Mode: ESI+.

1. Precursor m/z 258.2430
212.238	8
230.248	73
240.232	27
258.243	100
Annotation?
Ion C15H32NO2+, likely [M+H]+ of C15H31NO2; structure open. Estimated probability 0.93. Elutes at 75 s.
Peaks:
- 258.243: C15H32NO2+ (precursor)
- 240.232: C15H30NO+ loss of H2O
- 230.248: C14H32NO+ loss of CO
- 212.238: C14H30N+ loss of CH2O2

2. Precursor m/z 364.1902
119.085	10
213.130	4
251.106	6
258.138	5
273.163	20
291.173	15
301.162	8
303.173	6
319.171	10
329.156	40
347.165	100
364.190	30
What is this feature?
The ion is C23H26NO3+. Estimated probability 0.98. Elutes at 47 s.
Peaks:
- 364.190: C23H26NO3+ (precursor)
- 347.165: C23H23O3+ loss of NH3
- 329.156: C23H21O2+ loss of H2O + NH3
- 319.171: C22H23O2+ loss of CH3NO
- 303.173: C22H23O+ loss of CH3NO2
- 273.163: C21H21+ loss of C2H5NO3
- 251.106: C17H15O2+ loss of C6H11NO
- 119.085: C9H11+

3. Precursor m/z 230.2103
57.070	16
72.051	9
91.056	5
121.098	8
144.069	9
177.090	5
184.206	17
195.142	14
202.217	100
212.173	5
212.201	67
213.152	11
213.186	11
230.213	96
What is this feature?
Ion C13H28NO2+, likely [M+H]+ of C13H27NO2; structure open. Estimated probability 0.94. Elutes at 50 s.
Peaks:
- 230.213: C13H28NO2+ (precursor)
- 213.186: C13H25O2+ loss of NH3
- 212.201: C13H26NO+ loss of H2O
- 202.217: C12H28NO+ loss of CO
- 184.206: C12H26N+ loss of CH2O2
- 57.070: C4H9+ loss of C9H19NO2

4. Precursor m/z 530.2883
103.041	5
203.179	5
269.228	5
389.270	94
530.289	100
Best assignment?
The ion is C26H45NO8P+. Likely class: Glycerophospholipids. Estimated probability 0.97. Elutes at 81 s.
Peaks:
- 530.289: C26H45NO8P+ (precursor)
- 389.270: C24H37O4+ loss of C2H8NO4P
- 269.228: C20H29+
- 203.179: C15H23+

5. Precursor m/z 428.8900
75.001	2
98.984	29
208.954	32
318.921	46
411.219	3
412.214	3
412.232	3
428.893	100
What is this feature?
The ion is C9H16Cl6O4P+. Likely class: Organic phosphoric acids and derivatives. Estimated probability 1.00. Elutes at 43 s.
Peaks:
- 428.893: C9H16Cl6O4P+ (precursor)
- 208.954: C3H8Cl2O4P+

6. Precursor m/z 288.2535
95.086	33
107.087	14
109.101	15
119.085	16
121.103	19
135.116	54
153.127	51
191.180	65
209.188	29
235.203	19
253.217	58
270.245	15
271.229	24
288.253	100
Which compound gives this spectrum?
The ion is C16H34NO3+. Estimated probability 0.95. Elutes at 50 s.
Peaks:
- 288.253: C16H34NO3+ (precursor)
- 253.217: C16H29O2+ loss of H2O + NH3
- 191.180: C14H23+ loss of C2H11NO3
- 153.127: C10H17O+ loss of C6H17NO2
- 135.116: C10H15+ loss of C6H19NO3
- 119.085: C9H11+ loss of C7H23NO3
- 109.101: C8H13+ loss of C8H21NO3
- 95.086: C7H11+ loss of C9H23NO3

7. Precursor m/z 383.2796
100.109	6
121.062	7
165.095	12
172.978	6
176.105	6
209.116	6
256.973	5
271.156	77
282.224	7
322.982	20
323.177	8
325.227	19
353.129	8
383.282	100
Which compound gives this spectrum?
The ion is C22H39O5+. Estimated probability 0.92. Elutes at 75 s.
Structure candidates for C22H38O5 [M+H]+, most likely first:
- Unoprostone, CCCCCCCC(=O)CCC1C(O)CC(O)C1CC=CCCCC(=O)O: 0.14
- misoprostol, CCCCC(C)(O)CC=CC1C(O)CC(=O)C1CCCCCCC(=O)OC: 0.04
- other: 0.82
Peaks:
- 383.282: C22H39O5+ (precursor)
- 271.156: C14H23O5+ loss of C8H16

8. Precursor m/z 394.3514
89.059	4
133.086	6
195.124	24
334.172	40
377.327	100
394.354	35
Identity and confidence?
Ion C21H48NO5+, likely [M+NH4]+ of C21H44O5; structure open. Likely class: Organooxygen compounds. Estimated probability 0.97. Elutes at 109 s.
Structure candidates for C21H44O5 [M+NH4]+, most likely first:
- 2-[2-[2-(2-tridecoxyethoxy)ethoxy]ethoxy]ethanol, CCCCCCCCCCCCCOCCOCCOCCOCCO: 0.46
- 2-[2-[2-[2-(11-methyldodecoxy)ethoxy]ethoxy]ethoxy]ethanol, CC(C)CCCCCCCCCCOCCOCCOCCOCCO: 0.08
- other: 0.46
Peaks:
- 394.354: C21H48NO5+ (precursor)
- 377.327: C21H45O5+ loss of NH3
- 195.124: C8H19O5+ loss of C13H29N

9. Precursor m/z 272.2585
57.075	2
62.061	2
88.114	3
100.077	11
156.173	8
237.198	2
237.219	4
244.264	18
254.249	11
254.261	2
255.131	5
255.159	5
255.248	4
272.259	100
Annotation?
The ion is C16H34NO2+. Estimated probability 1.00. Elutes at 88 s.
Peaks:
- 272.259: C16H34NO2+ (precursor)
- 254.249: C16H32NO+ loss of H2O
- 244.264: C15H34NO+ loss of CO
- 100.077: C5H10NO+ loss of C11H24O
- 62.061: C2H8NO+

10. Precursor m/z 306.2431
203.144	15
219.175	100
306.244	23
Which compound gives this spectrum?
The ion is C19H32NO2+. Likely class: Benzene and substituted derivatives. Estimated probability 0.99. Elutes at 68 s.
Peaks:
- 306.244: C19H32NO2+ (precursor)
- 219.175: C15H23O+ loss of C4H9NO
- 203.144: C14H19O+ loss of C5H13NO

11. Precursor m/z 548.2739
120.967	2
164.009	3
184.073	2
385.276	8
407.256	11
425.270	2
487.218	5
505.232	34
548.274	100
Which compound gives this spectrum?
The ion is C27H44NNaO7P+. Likely class: Glycerophospholipids. Estimated probability 0.98. Elutes at 74 s.
Peaks:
- 548.274: C27H44NNaO7P+ (precursor)
- 505.232: C25H39NaO7P+ loss of C2H5N
- 407.256: C25H36NaO3+ loss of C2H8NO4P
- 164.009: C2H8NNaO4P+

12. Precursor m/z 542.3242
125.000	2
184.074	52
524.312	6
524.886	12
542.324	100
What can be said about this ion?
[M+H]+ of LPC 20:5, C28H48NO7P (rule-based lipid annotation). Elutes at 56 s.
Peaks:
- 542.324: C28H49NO7P+ (precursor)
- 524.312: C28H47NO6P+ loss of H2O
- 184.074: C5H15NO4P+
- 125.000: C2H6O4P+

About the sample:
Run type: pooled QC
Data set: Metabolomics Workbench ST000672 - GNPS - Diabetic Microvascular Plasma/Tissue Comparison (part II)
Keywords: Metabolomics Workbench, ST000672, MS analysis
